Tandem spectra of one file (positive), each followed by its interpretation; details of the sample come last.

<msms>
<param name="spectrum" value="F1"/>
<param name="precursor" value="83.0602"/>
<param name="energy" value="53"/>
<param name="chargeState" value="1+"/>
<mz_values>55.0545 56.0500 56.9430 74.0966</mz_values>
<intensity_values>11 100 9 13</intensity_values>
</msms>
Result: Likely formula C4H6N2 ([M+H]+, ion C4H7N2+). tR 1045 s.
Peak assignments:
56.0500 C3H6N+ (loss of HCN)
Candidates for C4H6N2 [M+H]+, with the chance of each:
21% Fomepizole, Cc1cn[nH]c1
7% 4-methylimidazole, Cc1cnc[nH]1
72% not listed

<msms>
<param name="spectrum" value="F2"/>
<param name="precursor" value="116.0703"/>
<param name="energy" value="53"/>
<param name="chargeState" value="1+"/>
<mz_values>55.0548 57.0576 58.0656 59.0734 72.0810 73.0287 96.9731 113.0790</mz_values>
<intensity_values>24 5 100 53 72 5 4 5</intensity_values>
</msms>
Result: The ion is C5H10NO2+. tR 1048 s.
Peak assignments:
55.0548 C4H7+ (loss of CH3NO2)
58.0656 C3H8N+ (loss of C2H2O2)
72.0810 C4H10N+ (loss of CO2)
73.0287 C3H5O2+ (loss of C2H5N)

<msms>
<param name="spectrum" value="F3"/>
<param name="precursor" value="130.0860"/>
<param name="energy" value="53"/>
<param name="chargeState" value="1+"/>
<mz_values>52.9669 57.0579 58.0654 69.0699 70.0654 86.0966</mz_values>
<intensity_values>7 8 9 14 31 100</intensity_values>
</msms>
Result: The ion is C6H12NO2+. May be an in-source fragment. tR 1029 s.
Peak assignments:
58.0654 C3H8N+ (loss of C3H4O2)
69.0699 C5H9+ (loss of CH3NO2)
70.0654 C4H8N+ (loss of C2H4O2)
86.0966 C5H12N+ (loss of CO2)

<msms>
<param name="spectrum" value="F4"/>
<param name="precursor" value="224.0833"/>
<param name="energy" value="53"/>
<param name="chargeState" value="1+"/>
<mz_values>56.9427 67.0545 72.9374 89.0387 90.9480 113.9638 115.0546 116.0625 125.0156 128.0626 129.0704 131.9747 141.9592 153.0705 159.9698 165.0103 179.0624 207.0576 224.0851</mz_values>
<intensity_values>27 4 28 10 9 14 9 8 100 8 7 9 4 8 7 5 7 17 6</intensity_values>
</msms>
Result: The ion is C12H15ClNO+. Class: Benzene and substituted derivatives. tR 1055 s.
Peak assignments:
67.0545 C5H7+ (loss of C7H8ClNO)
89.0387 C7H5+ (loss of C5H10ClNO)
115.0546 C9H7+ (loss of C3H8ClNO)
125.0156 C7H6Cl+ (loss of C5H9NO)
129.0704 C10H9+ (loss of C2H6ClNO)
165.0103 C9H6ClO+ (loss of C3H9N)
179.0624 C11H12Cl+ (loss of CH3NO)
207.0576 C12H12ClO+ (loss of NH3)
224.0851 C12H15ClNO+ (precursor)

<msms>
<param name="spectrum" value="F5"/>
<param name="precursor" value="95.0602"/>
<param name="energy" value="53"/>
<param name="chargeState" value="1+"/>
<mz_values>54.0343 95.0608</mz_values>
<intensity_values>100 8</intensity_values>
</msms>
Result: The ion is C5H7N2+. tR 1058 s.
Peak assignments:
54.0343 C3H4N+ (loss of C2H3N)
95.0608 C5H7N2+ (precursor)

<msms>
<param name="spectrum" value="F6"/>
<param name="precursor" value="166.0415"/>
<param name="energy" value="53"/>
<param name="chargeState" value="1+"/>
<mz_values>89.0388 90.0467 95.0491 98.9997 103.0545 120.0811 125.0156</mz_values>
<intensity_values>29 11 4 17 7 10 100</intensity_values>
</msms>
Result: The ion is C9H9ClN+. tR 1042 s.
Peak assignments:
89.0388 C7H5+ (loss of C2H4ClN)
90.0467 C7H6+•
98.9997 C5H4Cl+ (loss of C4H5N)
103.0545 C8H7+ (loss of CH2ClN)
125.0156 C7H6Cl+ (loss of C2H3N)

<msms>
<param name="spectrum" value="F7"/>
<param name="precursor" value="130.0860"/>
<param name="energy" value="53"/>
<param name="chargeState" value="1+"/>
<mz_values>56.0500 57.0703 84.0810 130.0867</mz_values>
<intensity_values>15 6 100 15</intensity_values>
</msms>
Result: Likely formula C6H11NO2 ([M+H]+, ion C6H12NO2+). Class: Carboxylic acids and derivatives. tR 1042 s.
Peak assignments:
56.0500 C3H6N+ (loss of C3H6O2)
57.0703 C4H9+ (loss of C2H3NO2)
84.0810 C5H10N+ (loss of CH2O2)
130.0867 C6H12NO2+ (precursor)
Candidates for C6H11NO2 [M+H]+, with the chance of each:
17% Pipecolic acid, O=C(O)C1CCCCN1
4% 2-iminohexanoic acid, CCCCC(=N)C(=O)O
79% not listed

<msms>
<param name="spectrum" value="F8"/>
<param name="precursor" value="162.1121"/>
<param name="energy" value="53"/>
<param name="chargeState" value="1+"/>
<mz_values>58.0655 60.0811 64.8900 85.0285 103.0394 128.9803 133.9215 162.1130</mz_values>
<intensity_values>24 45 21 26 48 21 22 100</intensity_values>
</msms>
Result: The ion is C7H16NO3+. tR 1042 s.
Peak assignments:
58.0655 C3H8N+ (loss of C4H8O3)
60.0811 C3H10N+ (loss of C4H6O3)
85.0285 C4H5O2+ (loss of C3H11NO)
103.0394 C4H7O3+ (loss of C3H9N)
162.1130 C7H16NO3+ (precursor)

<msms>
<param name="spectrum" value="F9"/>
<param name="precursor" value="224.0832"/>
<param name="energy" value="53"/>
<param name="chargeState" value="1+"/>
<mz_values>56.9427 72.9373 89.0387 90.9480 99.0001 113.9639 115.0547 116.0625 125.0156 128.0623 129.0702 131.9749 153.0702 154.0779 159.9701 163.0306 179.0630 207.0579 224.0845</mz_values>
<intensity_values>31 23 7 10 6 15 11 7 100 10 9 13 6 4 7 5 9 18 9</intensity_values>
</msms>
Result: The ion is C12H15ClNO+. tR 1032 s.
Peak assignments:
89.0387 C7H5+ (loss of C5H10ClNO)
99.0001 C5H4Cl+ (loss of C7H11NO)
115.0547 C9H7+ (loss of C3H8ClNO)
125.0156 C7H6Cl+ (loss of C5H9NO)
128.0623 C10H8+•
129.0702 C10H9+ (loss of C2H6ClNO)
163.0306 C10H8Cl+ (loss of C2H7NO)
179.0630 C11H12Cl+ (loss of CH3NO)
207.0579 C12H12ClO+ (loss of NH3)
224.0845 C12H15ClNO+ (precursor)

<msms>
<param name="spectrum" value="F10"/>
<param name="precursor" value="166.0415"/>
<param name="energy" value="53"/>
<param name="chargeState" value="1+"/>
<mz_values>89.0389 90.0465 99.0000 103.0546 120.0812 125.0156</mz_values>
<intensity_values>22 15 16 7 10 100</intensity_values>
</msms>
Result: The ion is C9H9ClN+. tR 1065 s.
Peak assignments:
89.0389 C7H5+ (loss of C2H4ClN)
90.0465 C7H6+•
99.0000 C5H4Cl+ (loss of C4H5N)
103.0546 C8H7+ (loss of CH2ClN)
125.0156 C7H6Cl+ (loss of C2H3N)

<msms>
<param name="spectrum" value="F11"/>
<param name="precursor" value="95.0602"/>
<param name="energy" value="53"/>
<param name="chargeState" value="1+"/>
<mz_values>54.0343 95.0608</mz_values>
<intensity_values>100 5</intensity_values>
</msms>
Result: The ion is C5H7N2+. tR 1035 s.
Peak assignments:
54.0343 C3H4N+ (loss of C2H3N)
95.0608 C5H7N2+ (precursor)

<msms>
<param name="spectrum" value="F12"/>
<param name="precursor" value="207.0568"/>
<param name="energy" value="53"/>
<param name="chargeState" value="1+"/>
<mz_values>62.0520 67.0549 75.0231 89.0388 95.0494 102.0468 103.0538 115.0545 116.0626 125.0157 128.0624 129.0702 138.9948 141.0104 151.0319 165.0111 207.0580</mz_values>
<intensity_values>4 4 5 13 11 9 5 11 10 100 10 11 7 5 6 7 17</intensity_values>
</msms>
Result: The ion is C12H12ClO+. tR 1068 s.
Peak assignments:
67.0549 C5H7+ (loss of C7H5ClO)
89.0388 C7H5+ (loss of C5H7ClO)
95.0494 C6H7O+ (loss of C6H5Cl)
103.0538 C8H7+ (loss of C4H5ClO)
115.0545 C9H7+ (loss of C3H5ClO)
125.0157 C7H6Cl+ (loss of C5H6O)
128.0624 C10H8+•
129.0702 C10H9+ (loss of C2H3ClO)
138.9948 C7H4ClO+ (loss of C5H8)
141.0104 C7H6ClO+ (loss of C5H6)
151.0319 C9H8Cl+ (loss of C3H4O)
165.0111 C9H6ClO+ (loss of C3H6)
207.0580 C12H12ClO+ (precursor)

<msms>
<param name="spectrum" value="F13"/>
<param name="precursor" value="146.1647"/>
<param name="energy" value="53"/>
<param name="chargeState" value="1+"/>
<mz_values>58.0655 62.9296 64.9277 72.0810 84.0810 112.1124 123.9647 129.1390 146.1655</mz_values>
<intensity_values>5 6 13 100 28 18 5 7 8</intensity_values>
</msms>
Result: spermidine, C7H19N3, [M+H]+, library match (level 2). SMILES NCCCCNCCCN A positional isomer or stereoisomer could give the same spectrum. Class: Organic nitrogen compounds / Organonitrogen compounds. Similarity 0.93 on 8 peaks. tR 1035 s.
Peak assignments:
58.0655 C3H8N+ (loss of C4H12N2)
72.0810 C4H10N+ (loss of C3H10N2)
129.1390 C7H17N2+ (loss of NH3)
146.1655 C7H20N3+ (precursor)

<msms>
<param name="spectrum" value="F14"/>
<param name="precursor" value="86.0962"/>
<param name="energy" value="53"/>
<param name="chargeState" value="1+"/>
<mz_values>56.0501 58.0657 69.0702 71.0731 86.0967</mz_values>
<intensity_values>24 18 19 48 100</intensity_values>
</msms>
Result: The ion is C5H12N+. tR 1039 s.
Peak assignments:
56.0501 C3H6N+ (loss of C2H6)
58.0657 C3H8N+ (loss of C2H4)
69.0702 C5H9+ (loss of NH3)
86.0967 C5H12N+ (precursor)

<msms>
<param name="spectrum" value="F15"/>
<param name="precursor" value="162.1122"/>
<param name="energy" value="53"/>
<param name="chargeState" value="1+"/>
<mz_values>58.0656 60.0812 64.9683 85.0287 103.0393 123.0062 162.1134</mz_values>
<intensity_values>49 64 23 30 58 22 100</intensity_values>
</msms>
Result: The ion is C7H16NO3+. tR 1065 s.
Peak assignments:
58.0656 C3H8N+ (loss of C4H8O3)
60.0812 C3H10N+ (loss of C4H6O3)
85.0287 C4H5O2+ (loss of C3H11NO)
103.0393 C4H7O3+ (loss of C3H9N)
162.1134 C7H16NO3+ (precursor)

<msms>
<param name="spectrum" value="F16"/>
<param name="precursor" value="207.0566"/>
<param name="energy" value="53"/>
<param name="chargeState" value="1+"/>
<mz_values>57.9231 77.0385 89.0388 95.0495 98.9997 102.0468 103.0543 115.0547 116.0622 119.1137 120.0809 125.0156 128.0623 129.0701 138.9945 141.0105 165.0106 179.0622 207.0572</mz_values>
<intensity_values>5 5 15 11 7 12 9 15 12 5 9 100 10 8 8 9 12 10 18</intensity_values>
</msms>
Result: The ion is C12H12ClO+. tR 1045 s.
Peak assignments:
77.0385 C6H5+ (loss of C6H7ClO)
89.0388 C7H5+ (loss of C5H7ClO)
95.0495 C6H7O+ (loss of C6H5Cl)
98.9997 C5H4Cl+ (loss of C7H8O)
102.0468 C8H6+•
103.0543 C8H7+ (loss of C4H5ClO)
115.0547 C9H7+ (loss of C3H5ClO)
116.0622 C9H8+•
125.0156 C7H6Cl+ (loss of C5H6O)
128.0623 C10H8+•
129.0701 C10H9+ (loss of C2H3ClO)
138.9945 C7H4ClO+ (loss of C5H8)
141.0105 C7H6ClO+ (loss of C5H6)
165.0106 C9H6ClO+ (loss of C3H6)
179.0622 C11H12Cl+ (loss of CO)
207.0572 C12H12ClO+ (precursor)
Candidates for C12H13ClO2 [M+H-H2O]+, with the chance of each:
15% 2-(2-chlorophenyl)-2-hydroxycyclohexan-1-one, O=C1CCCCC1(O)c1ccccc1Cl
85% not listed

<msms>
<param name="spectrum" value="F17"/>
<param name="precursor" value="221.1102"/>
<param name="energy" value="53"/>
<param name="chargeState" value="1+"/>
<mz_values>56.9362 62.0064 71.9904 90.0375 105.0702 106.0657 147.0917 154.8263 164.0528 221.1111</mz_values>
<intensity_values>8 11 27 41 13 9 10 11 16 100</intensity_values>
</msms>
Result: Tentative: Xylazine (C12H16N2S, [M+H]+), Cc1cccc(C)c1NC1=NCCCS1, or a close isomer. Class: Benzenoids / Benzene and substituted derivatives. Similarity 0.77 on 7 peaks. tR 1062 s.
Peak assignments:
62.0064 CH4NS+ (loss of C11H13N)
71.9904 C2H2NS+ (loss of C10H15N)
90.0375 C3H8NS+ (loss of C9H9N)
105.0702 C8H9+ (loss of C4H8N2S)
106.0657 C7H8N+ (loss of C5H9NS)
147.0917 C9H11N2+ (loss of C3H6S)
164.0528 C9H10NS+ (loss of C3H7N)
221.1111 C12H17N2S+ (precursor)

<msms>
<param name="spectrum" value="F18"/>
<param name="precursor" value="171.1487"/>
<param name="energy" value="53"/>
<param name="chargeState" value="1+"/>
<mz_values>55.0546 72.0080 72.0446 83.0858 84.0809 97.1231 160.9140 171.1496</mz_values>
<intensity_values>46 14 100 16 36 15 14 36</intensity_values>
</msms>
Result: Likely formula C9H18N2O ([M+H]+, ion C9H19N2O+). tR 1046 s.
Peak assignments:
55.0546 C4H7+ (loss of C5H12N2O)
72.0446 C3H6NO+ (loss of C6H13N)
83.0858 C6H11+ (loss of C3H8N2O)
84.0809 C5H10N+ (loss of C4H9NO)
171.1496 C9H19N2O+ (precursor)

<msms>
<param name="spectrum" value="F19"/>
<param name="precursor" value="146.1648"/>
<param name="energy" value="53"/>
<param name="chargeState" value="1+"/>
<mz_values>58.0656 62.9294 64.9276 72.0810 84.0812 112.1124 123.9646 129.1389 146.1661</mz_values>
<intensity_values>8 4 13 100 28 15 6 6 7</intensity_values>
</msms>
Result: Level 2: spermidine | C7H19N3 | [M+H]+ | NCCCCNCCCN Regioisomers cannot be ruled out by MS2. Compound class: Organic nitrogen compounds > Organonitrogen compounds. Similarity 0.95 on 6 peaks. tR 1058 s.
Peak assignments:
58.0656 C3H8N+ (loss of C4H12N2)
72.0810 C4H10N+ (loss of C3H10N2)
146.1661 C7H20N3+ (precursor)

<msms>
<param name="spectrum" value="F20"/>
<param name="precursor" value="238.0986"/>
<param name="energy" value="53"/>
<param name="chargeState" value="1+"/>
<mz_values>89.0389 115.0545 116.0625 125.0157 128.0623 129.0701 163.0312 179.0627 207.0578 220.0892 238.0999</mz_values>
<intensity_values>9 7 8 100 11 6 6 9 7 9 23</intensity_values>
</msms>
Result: Ketamine, C13H16ClNO, [M+H]+, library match (level 2). SMILES CNC1(c2ccccc2Cl)CCCCC1=O. (Benzenoids / Benzene and substituted derivatives). tR 1048 s.
Peak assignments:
89.0389 C7H5+ (loss of C6H12ClNO)
115.0545 C9H7+ (loss of C4H10ClNO)
125.0157 C7H6Cl+ chlorobenzyl
128.0623 C10H8+•
129.0701 C10H9+ (loss of C3H8ClNO)
163.0312 C10H8Cl+ (loss of C3H9NO)
238.0999 C13H17ClNO+ (precursor)

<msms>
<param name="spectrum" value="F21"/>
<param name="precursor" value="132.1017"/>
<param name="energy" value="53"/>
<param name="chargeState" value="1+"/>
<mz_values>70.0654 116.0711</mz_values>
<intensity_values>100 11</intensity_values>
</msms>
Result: The ion is C6H14NO2+. tR 1052 s.
Peak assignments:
70.0654 C4H8N+ (loss of C2H6O2)
116.0711 C5H10NO2+ (loss of CH4)
Candidates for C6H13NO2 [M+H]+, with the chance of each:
35% 2-[2-(aziridin-1-yl)ethoxy]ethanol, OCCOCCN1CC1
65% not listed

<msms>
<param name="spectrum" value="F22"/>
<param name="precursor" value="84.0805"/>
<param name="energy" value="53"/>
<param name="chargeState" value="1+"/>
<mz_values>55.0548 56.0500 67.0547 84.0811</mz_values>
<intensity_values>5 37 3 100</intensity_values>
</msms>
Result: The ion is C5H10N+. tR 1038 s.
Peak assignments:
55.0548 C4H7+ (loss of CH3N)
56.0500 C3H6N+ (loss of C2H4)
67.0547 C5H7+ (loss of NH3)
84.0811 C5H10N+ (precursor)
Candidates, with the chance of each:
14% Prolinol, OCC1CCCN1 as [M+H-H2O]+
10% piperidin-3-ol, OC1CCCNC1 as [M+H-H2O]+
5% Tetrahydropyridine, C1=CNCCC1 as [M+H]+
71% not listed

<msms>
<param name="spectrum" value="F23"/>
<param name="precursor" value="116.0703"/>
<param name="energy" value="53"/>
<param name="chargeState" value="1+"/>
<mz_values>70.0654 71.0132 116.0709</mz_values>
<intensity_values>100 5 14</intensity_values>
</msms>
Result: The ion is C5H10NO2+. Class: Carboxylic acids and derivatives. May be an in-source fragment. tR 1028 s.
Peak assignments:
70.0654 C4H8N+ (loss of CH2O2)
71.0132 C3H3O2+ (loss of C2H7N)
116.0709 C5H10NO2+ (precursor)

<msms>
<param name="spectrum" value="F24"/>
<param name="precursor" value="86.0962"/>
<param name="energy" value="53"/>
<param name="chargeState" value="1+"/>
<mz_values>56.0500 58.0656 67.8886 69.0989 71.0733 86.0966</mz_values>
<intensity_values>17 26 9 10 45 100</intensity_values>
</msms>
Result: The ion is C5H12N+. Class: Organonitrogen compounds. tR 1062 s.
Peak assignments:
56.0500 C3H6N+ (loss of C2H6)
58.0656 C3H8N+ (loss of C2H4)
86.0966 C5H12N+ (precursor)

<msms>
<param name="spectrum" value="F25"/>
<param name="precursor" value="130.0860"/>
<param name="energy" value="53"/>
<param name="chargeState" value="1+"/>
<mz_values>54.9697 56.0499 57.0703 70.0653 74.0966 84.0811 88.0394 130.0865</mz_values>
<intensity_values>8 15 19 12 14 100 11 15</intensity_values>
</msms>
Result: Likely formula C6H11NO2 ([M+H]+, ion C6H12NO2+). tR 1065 s.
Peak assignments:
56.0499 C3H6N+ (loss of C3H6O2)
57.0703 C4H9+ (loss of C2H3NO2)
70.0653 C4H8N+ (loss of C2H4O2)
74.0966 C4H12N+ (loss of C2O2)
84.0811 C5H10N+ (loss of CH2O2)
88.0394 C3H6NO2+ (loss of C3H6)
130.0865 C6H12NO2+ (precursor)
Candidates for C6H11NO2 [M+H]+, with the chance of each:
17% Pipecolic acid, O=C(O)C1CCCCN1
4% 2-iminohexanoic acid, CCCCC(=N)C(=O)O
79% not listed

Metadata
Organism or sample type: Rattus norvegicus
Instrument: Thermo Q Exactive Orbitrap
Preparation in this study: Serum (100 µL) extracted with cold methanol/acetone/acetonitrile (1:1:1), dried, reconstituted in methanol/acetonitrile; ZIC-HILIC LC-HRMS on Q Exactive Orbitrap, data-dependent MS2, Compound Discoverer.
Run details: time: 3 weeks treatment; treatment: vehicle (saline); health: chronic social isolation (depression model); material: serum; group: Chronic social isolation
Title: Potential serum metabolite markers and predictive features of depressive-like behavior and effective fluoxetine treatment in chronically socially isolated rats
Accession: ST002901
